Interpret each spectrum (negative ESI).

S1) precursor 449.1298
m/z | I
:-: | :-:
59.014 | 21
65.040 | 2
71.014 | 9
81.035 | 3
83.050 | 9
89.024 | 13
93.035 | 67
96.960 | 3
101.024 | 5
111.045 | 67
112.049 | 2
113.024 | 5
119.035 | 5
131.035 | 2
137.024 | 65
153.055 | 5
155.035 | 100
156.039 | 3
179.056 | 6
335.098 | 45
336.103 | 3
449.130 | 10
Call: Best ion formula, uncertain: C18H25O13-. Confidence 0.89. CE 27.5.
Fragment ions: 449.130 = precursor; 335.098 = C13H19O10-; 179.056 = C6H11O6-; 155.035 = C7H7O4-; 153.055 = C8H9O3-; 137.024 = C7H5O3-; 119.035 = C4H7O4-; 113.024 = C5H5O3-; 111.045 = C6H7O2-; 101.024 = C4H5O3-; 93.035 = C6H5O-; 89.024 = C3H5O3-; 83.050 = C5H7O-; 71.014 = C3H3O2-; 59.014 = C2H3O2-

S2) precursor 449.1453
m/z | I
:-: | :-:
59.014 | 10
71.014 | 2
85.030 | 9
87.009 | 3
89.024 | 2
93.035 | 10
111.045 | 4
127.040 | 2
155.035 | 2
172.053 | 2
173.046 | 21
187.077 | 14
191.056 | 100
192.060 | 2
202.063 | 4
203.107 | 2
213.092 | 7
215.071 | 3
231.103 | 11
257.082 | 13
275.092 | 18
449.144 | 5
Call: C22H25O10-; most likely C22H26O10 as [M-H]-. No structure assigned. Likely class: Organooxygen compounds. Confidence 0.98. CE 27.5.
Fragment ions: 449.144 = precursor; 275.092 = C15H15O5-; 257.082 = C15H13O4-; 231.103 = C14H15O3-; 213.092 = C14H13O2-; 191.056 = C7H11O6-; 187.077 = C12H11O2-; 173.046 = C7H9O5-; 93.035 = C6H5O-; 85.030 = C4H5O2-; 59.014 = C2H3O2-

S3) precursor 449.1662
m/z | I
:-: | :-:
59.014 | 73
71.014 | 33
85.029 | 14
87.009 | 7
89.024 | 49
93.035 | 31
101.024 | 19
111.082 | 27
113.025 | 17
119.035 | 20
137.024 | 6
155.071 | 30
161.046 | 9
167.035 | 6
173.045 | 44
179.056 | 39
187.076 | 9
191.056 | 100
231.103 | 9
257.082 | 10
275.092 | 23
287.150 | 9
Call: Best ion formula, uncertain: C19H29O12-. Confidence 0.66. CE 27.5.
Fragment ions: 287.150 = C14H23O6-; 231.103 = C14H15O3-; 191.056 = C7H11O6-; 187.076 = C12H11O2-; 179.056 = C6H11O6-; 173.045 = C7H9O5-; 167.035 = C8H7O4-; 161.046 = C6H9O5-; 155.071 = C8H11O3-; 137.024 = C7H5O3-; 119.035 = C4H7O4-; 113.025 = C5H5O3-; 111.082 = C7H11O-; 101.024 = C4H5O3-; 93.035 = C6H5O-; 89.024 = C3H5O3-; 87.009 = C3H3O3-; 85.029 = C4H5O2-; 71.014 = C3H3O2-; 59.014 = C2H3O2-

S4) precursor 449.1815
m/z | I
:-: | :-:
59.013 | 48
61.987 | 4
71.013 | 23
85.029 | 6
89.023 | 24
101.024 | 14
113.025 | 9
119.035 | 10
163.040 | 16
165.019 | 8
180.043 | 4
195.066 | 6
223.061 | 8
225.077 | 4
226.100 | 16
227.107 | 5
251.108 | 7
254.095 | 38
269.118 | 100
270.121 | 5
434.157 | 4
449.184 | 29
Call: C23H29O9-; most likely C23H30O9 as [M-H]-. No structure assigned. Confidence 0.98. CE 27.5.
Fragment ions: 449.184 = precursor; 269.118 = C17H17O3-; 254.095 = C16H14O3-•; 251.108 = C17H15O2-; 227.107 = C15H15O2-; 226.100 = C15H14O2-•; 225.077 = C11H13O5-; 223.061 = C11H11O5-; 195.066 = C10H11O4-; 165.019 = C8H5O4-; 163.040 = C9H7O3-; 119.035 = C4H7O4-; 113.025 = C5H5O3-; 101.024 = C4H5O3-; 89.023 = C3H5O3-; 85.029 = C4H5O2-; 59.013 = C2H3O2-

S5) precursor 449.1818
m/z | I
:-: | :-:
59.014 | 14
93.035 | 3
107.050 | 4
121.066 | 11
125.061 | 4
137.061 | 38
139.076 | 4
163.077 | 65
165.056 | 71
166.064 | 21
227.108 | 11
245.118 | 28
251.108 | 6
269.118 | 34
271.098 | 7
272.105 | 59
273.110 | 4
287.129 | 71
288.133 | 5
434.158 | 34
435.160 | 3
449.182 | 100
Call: C23H29O9-; most likely C23H30O9 as [M-H]-. No structure assigned. Confidence 0.95. CE 27.5.
Fragment ions: 449.182 = precursor; 434.158 = C22H26O9-•; 287.129 = C17H19O4-; 272.105 = C16H16O4-•; 271.098 = C16H15O4-; 269.118 = C17H17O3-; 251.108 = C17H15O2-; 245.118 = C15H17O3-; 227.108 = C15H15O2-; 166.064 = C9H10O3-•; 165.056 = C9H9O3-; 163.077 = C10H11O2-; 139.076 = C8H11O2-; 137.061 = C8H9O2-; 125.061 = C7H9O2-; 121.066 = C8H9O-; 107.050 = C7H7O-; 93.035 = C6H5O-; 59.014 = C2H3O2-

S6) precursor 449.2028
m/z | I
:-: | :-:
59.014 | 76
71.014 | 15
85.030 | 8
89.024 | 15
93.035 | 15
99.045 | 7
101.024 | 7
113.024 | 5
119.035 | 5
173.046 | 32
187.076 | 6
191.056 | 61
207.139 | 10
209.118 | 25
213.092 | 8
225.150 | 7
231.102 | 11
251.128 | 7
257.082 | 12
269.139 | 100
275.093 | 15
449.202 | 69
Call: Composition C20H33O11-; not identified further. Confidence 1.00. CE 27.5.
Fragment ions: 449.202 = precursor; 269.139 = C14H21O5-; 251.128 = C14H19O4-; 231.102 = C14H15O3-; 225.150 = C13H21O3-; 213.092 = C14H13O2-; 209.118 = C12H17O3-; 207.139 = C13H19O2-; 191.056 = C7H11O6-; 187.076 = C12H11O2-; 173.046 = C7H9O5-; 119.035 = C4H7O4-; 113.024 = C5H5O3-; 101.024 = C4H5O3-; 99.045 = C5H7O2-; 93.035 = C6H5O-; 89.024 = C3H5O3-; 85.030 = C4H5O2-; 71.014 = C3H3O2-; 59.014 = C2H3O2-

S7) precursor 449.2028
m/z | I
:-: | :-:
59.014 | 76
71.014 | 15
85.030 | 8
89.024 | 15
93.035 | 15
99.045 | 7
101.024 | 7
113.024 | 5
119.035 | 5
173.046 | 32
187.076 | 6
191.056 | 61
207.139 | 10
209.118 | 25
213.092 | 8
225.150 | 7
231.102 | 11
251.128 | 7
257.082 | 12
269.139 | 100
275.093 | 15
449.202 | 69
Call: Composition C20H33O11-; not identified further. Confidence 1.00. CE 27.5.
Fragment ions: 449.202 = precursor; 269.139 = C14H21O5-; 251.128 = C14H19O4-; 231.102 = C14H15O3-; 225.150 = C13H21O3-; 213.092 = C14H13O2-; 209.118 = C12H17O3-; 207.139 = C13H19O2-; 191.056 = C7H11O6-; 187.076 = C12H11O2-; 173.046 = C7H9O5-; 119.035 = C4H7O4-; 113.024 = C5H5O3-; 101.024 = C4H5O3-; 99.045 = C5H7O2-; 93.035 = C6H5O-; 89.024 = C3H5O3-; 85.030 = C4H5O2-; 71.014 = C3H3O2-; 59.014 = C2H3O2-

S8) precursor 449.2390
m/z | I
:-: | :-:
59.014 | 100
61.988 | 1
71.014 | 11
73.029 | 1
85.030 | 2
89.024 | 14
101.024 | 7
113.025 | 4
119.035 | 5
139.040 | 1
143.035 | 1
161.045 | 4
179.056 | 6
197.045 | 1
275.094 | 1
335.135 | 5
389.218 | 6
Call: Composition C21H37O10-; not identified further. Confidence 1.00. CE 27.5.
Structure candidates for C19H34O8 [M+CH3COO]-, most likely first: 0.09 7-Megastigmene-3,6,9-triol 9-glucoside, CC(C=CC1(O)C(C)CC(O)CC1(C)C)OC1OC(CO)C(O)C(O)C1O; 0.04 Rehmaionoside B, CC(O)C=CC1(O)C(C)(C)CCCC1(C)OC1OC(CO)C(O)C(O)C1O; 0.87 not listed
Fragment ions: 389.218 = C19H33O8- (C2H4O2 lost); 335.135 = C14H23O9-; 179.056 = C6H11O6-; 119.035 = C4H7O4-; 113.025 = C5H5O3-; 101.024 = C4H5O3-; 89.024 = C3H5O3-; 71.014 = C3H3O2-; 59.014 = C2H3O2-

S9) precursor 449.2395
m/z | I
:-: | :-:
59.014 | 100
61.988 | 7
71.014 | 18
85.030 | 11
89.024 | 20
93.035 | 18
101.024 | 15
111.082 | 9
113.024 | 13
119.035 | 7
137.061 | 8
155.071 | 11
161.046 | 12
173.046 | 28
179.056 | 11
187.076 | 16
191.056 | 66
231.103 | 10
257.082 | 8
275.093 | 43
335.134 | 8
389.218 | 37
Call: C21H37O10-; most likely C19H34O8 as [M+CH3COO]-. No structure assigned. Confidence 0.93. CE 27.5.
Fragment ions: 389.218 = C19H33O8- (C2H4O2 lost); 335.134 = C14H23O9-; 231.103 = C14H15O3-; 191.056 = C7H11O6-; 187.076 = C12H11O2-; 179.056 = C6H11O6-; 173.046 = C7H9O5-; 161.046 = C6H9O5-; 155.071 = C8H11O3-; 137.061 = C8H9O2-; 119.035 = C4H7O4-; 113.024 = C5H5O3-; 111.082 = C7H11O-; 101.024 = C4H5O3-; 93.035 = C6H5O-; 89.024 = C3H5O3-; 85.030 = C4H5O2-; 71.014 = C3H3O2-; 59.014 = C2H3O2-

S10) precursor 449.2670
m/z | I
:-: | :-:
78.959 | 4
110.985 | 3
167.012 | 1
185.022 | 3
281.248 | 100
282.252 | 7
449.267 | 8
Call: C22H42O7P-; most likely C22H43O7P as [M-H]-. No structure assigned. Likely class: Glycerophospholipids. Confidence 0.99. CE 27.5.
Structure candidates for C22H43O7P [M-H]-, most likely first: 0.47 CCCCCCCCC=CCCCCCCCC(=O)OCC(O)COP(=O)(O)OC; 0.17 CCCCCCCCC=CCCCCCCCC(=O)OC(CO)COP(=O)(O)OC; 0.04 (2-methoxy-3-phosphonooxypropyl) (Z)-octadec-9-enoate, CCCCCCCCC=CCCCCCCCC(=O)OCC(COP(=O)(O)O)OC; 0.32 not listed
Fragment ions: 449.267 = precursor; 281.248 = C18H33O2-

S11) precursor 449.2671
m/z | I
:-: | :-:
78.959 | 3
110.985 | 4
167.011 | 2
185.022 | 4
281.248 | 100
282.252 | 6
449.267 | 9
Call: C22H42O7P-; most likely C22H43O7P as [M-H]-. No structure assigned. Likely class: Glycerophospholipids. Confidence 0.99. CE 27.5.
Structure candidates for C22H43O7P [M-H]-, most likely first: 0.47 CCCCCCCCC=CCCCCCCCC(=O)OCC(O)COP(=O)(O)OC; 0.17 CCCCCCCCC=CCCCCCCCC(=O)OC(CO)COP(=O)(O)OC; 0.04 (2-methoxy-3-phosphonooxypropyl) (Z)-octadec-9-enoate, CCCCCCCCC=CCCCCCCCC(=O)OCC(COP(=O)(O)O)OC; 0.32 not listed
Fragment ions: 449.267 = precursor; 281.248 = C18H33O2-

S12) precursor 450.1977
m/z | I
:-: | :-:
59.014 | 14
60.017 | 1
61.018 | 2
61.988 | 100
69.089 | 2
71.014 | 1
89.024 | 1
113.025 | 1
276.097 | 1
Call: The ion is best explained as C19H32NO11-. CE 27.5.
Fragment ions: 59.014 = C2H3O2-

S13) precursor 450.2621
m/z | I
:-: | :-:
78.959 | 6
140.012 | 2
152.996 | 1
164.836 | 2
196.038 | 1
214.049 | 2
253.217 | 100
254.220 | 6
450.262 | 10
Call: lysophosphatidylethanolamine; LPE 16:1; C21H42NO7P; [M-H]-. CE 27.5.
Fragment ions: 450.262 = precursor; 253.217 = C16H29O2-; 78.959 = O3P-

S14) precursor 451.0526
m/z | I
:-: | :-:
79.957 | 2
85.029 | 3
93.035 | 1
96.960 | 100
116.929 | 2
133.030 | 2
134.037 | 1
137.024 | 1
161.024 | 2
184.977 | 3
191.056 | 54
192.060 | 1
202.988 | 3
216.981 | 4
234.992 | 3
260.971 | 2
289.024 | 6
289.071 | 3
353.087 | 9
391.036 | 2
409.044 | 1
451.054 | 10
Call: Unassigned. CE 27.5.

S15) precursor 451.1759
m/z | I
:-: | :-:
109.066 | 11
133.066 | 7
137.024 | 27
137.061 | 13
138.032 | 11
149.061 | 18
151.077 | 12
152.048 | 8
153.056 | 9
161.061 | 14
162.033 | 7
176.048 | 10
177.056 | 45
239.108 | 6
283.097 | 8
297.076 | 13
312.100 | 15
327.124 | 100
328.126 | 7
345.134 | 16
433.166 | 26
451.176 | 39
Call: C26H27O7-; most likely C26H28O7 as [M-H]-. No structure assigned. Confidence 0.99. CE 27.5.
Fragment ions: 451.176 = precursor; 433.166 = C26H25O6- (H2O lost); 345.134 = C19H21O6-; 327.124 = C19H19O5-; 312.100 = C18H16O5-•; 297.076 = C17H13O5-; 283.097 = C17H15O4-; 239.108 = C16H15O2-; 177.056 = C10H9O3-; 176.048 = C10H8O3-•; 161.061 = C10H9O2-; 153.056 = C8H9O3-; 151.077 = C9H11O2-; 149.061 = C9H9O2-; 138.032 = C7H6O3-•; 137.061 = C8H9O2-; 137.024 = C7H5O3-; 133.066 = C9H9O-; 109.066 = C7H9O-

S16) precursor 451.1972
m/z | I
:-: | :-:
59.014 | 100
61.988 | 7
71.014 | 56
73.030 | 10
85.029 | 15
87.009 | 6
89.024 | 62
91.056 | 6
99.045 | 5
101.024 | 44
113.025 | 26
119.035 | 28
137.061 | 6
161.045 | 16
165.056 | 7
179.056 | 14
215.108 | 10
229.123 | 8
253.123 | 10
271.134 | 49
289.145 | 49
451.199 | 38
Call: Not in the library, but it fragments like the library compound (CC(C)=CCc1cc(OC2OC(CO)C(O)C(O)C2O)cc(CC=C(C)C)c1C(O)C(=O)O) offset by -14.0157 = -CH2. Ion C23H31O9-, neutral C23H32O9. Suggests one CH2 fewer (demethylated form or lower homolog). The formula is firmer than the structure. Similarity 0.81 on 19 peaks. CE 27.5.
Fragment ions: 451.199 = precursor; 289.145 = C17H21O4-; 271.134 = C17H19O3-; 179.056 = C6H11O6-; 119.035 = C4H7O4-; 113.025 = C5H5O3-; 101.024 = C4H5O3-; 89.024 = C3H5O3-; 87.009 = C3H3O3-; 85.029 = C4H5O2-; 73.030 = C3H5O2-; 71.014 = C3H3O2-; 59.014 = C2H3O2-

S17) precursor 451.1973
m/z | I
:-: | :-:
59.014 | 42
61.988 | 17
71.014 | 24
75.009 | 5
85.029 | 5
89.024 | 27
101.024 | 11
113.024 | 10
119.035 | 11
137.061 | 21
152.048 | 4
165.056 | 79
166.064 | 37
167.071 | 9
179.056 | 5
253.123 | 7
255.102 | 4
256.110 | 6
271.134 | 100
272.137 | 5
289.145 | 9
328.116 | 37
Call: Composition C23H31O9-; not identified further. Confidence 0.93. CE 27.5.
Fragment ions: 328.116 = C15H20O8-•; 289.145 = C17H21O4-; 271.134 = C17H19O3-; 255.102 = C16H15O3-; 253.123 = C17H17O2-; 179.056 = C6H11O6-; 167.071 = C9H11O3-; 166.064 = C9H10O3-•; 165.056 = C9H9O3-; 137.061 = C8H9O2-; 119.035 = C4H7O4-; 113.024 = C5H5O3-; 101.024 = C4H5O3-; 89.024 = C3H5O3-; 85.029 = C4H5O2-; 75.009 = C2H3O3-; 71.014 = C3H3O2-; 59.014 = C2H3O2-

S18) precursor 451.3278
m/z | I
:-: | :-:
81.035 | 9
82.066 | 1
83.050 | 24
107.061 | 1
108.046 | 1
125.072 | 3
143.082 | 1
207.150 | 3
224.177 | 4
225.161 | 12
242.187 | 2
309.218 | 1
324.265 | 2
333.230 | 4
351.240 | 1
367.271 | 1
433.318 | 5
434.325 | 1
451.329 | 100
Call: Composition C24H43N4O4-; not identified further. Confidence 0.98. CE 27.5.
Fragment ions: 451.329 = precursor; 433.318 = C24H41N4O3- (H2O lost); 367.271 = C19H35N4O3- (C5H8O lost); 351.240 = C18H31N4O3-; 333.230 = C18H29N4O2-; 324.265 = C18H34N3O2-; 242.187 = C12H24N3O2-; 225.161 = C12H21N2O2-; 224.177 = C12H22N3O-; 207.150 = C12H19N2O-; 143.082 = C6H11N2O2-; 125.072 = C6H9N2O-; 108.046 = C6H6NO-; 83.050 = C5H7O-; 81.035 = C5H5O-

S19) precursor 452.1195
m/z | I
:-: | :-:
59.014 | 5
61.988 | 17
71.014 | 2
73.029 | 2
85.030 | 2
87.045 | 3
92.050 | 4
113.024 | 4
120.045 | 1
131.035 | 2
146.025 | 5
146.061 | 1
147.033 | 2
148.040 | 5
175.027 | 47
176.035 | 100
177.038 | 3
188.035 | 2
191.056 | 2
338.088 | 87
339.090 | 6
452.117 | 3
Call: The ion is best explained as C20H22NO11-. CE 27.5.
Fragment ions: 452.117 = precursor; 338.088 = C15H16NO8-; 176.035 = C9H6NO3-; 175.027 = C9H5NO3-•; 148.040 = C8H6NO2-; 59.014 = C2H3O2-

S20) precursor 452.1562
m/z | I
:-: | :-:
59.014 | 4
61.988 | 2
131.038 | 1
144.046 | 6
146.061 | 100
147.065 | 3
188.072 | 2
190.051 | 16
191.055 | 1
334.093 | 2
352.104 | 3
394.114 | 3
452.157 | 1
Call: Formula only (level 4): C21H27NO10, [M-H]-. CE 27.5.
Fragment ions: 452.157 = precursor; 190.051 = C10H8NO3-; 146.061 = C9H8NO-; 144.046 = C9H6NO-

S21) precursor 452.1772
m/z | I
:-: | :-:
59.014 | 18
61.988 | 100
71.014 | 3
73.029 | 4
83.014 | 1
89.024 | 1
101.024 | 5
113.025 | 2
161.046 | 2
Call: Level 4: C18H30NO12-. CE 27.5.
Fragment ions: 101.024 = C4H5O3-; 73.029 = C3H5O2-; 59.014 = C2H3O2-

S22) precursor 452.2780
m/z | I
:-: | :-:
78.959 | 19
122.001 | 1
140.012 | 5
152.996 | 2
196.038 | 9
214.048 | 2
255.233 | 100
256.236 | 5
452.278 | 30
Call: Lipid: LPE 16:0 (C21H44NO7P, [M-H]-). CE 27.5.
Fragment ions: 452.278 = precursor; 255.233 = C16H31O2-; 196.038 = C5H11NO5P-; 140.012 = C2H7NO4P-; 78.959 = O3P-

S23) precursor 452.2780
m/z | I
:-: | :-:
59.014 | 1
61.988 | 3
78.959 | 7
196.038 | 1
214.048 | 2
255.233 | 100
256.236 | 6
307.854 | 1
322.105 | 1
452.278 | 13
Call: Level 3: LPE 16:0 | C21H44NO7P | [M-H]-. The spectrum gives chain length, not branching or attachment site. CE 27.5.
Fragment ions: 452.278 = precursor; 255.233 = C16H31O2-; 78.959 = O3P-

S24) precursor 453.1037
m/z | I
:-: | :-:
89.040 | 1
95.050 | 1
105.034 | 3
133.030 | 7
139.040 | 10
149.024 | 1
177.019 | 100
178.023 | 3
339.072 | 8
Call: C20H21O12-; most likely C20H22O12 as [M-H]-. No structure assigned. Likely class: Coumarins and derivatives. Confidence 0.86. CE 27.5.
Fragment ions: 339.072 = C15H15O9-; 177.019 = C9H5O4-; 139.040 = C7H7O3-; 133.030 = C8H5O2-

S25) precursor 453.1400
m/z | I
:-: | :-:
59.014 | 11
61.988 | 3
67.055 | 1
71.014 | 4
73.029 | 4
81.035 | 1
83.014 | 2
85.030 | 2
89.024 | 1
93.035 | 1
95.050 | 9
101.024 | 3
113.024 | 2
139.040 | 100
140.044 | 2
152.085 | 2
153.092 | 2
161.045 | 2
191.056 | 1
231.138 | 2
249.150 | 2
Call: Best ion formula, uncertain: C21H25O11-. Confidence 0.89. CE 27.5.
Fragment ions: 139.040 = C7H7O3-; 95.050 = C6H7O-; 73.029 = C3H5O2-; 71.014 = C3H3O2-; 59.014 = C2H3O2-

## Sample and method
Organism listed for the study: Stemona japonica
MS platform: Q Exactive
Dataset: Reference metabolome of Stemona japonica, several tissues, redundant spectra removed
